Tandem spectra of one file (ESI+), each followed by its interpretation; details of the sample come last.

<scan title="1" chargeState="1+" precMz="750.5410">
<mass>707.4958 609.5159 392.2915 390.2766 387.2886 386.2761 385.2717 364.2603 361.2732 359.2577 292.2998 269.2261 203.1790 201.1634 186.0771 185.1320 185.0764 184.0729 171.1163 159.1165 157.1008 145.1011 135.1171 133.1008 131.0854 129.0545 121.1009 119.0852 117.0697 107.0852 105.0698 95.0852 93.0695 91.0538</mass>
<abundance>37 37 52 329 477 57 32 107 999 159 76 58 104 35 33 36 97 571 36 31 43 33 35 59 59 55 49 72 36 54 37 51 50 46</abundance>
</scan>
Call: Main product ions: 387.2886 C25H39O3+, 361.2732 C23H37O3+, 359.2577 C23H35O3+, 184.0729 C5H15NO4P+. The ion is C43H77NO7P+. Likely class: Glycerophospholipids. Observed at 74.0 min.

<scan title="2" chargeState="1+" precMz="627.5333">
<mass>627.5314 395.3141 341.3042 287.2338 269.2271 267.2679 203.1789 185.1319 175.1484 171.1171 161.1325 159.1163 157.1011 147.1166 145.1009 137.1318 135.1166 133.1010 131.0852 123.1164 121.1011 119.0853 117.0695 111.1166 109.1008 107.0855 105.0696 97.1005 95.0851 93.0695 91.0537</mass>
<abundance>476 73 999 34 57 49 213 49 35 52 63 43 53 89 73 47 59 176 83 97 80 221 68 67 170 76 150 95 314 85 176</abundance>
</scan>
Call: Fragment formulas: 341.3042 C21H41O3+, 203.1789 C15H23+, 119.0853 C9H11+, 95.0851 C7H11+. Likely formula C41H72O5 ([M+H-H2O]+, ion C41H71O4+). Observed at 74.4 min.

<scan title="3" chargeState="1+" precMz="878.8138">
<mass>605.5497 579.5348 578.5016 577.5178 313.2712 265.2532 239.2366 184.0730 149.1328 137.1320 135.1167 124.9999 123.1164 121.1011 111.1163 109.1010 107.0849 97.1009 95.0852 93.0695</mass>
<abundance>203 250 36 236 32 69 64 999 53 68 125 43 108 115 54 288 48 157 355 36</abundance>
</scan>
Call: Peaks explained: 605.5497 C39H73O4+, 579.5348 C37H71O4+, 577.5178 C37H69O4+, 109.1010 C8H13+, 97.1009 C7H13+, 95.0852 C7H11+. triacylglycerol; TG 52:1; C55H104O6; [M+NH4]+. Observed at 74.6 min.

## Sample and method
Organism or sample type: Papio anubis
Instrument: LTQ Orbitrap Velos (Thermo Scientific)
Preparation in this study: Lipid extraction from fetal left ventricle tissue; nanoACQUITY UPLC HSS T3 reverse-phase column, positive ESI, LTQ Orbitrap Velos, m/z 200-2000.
Material: fetal cardiac tissue
Project: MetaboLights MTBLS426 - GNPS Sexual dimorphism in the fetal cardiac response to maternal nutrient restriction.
Tags: Papio anubis
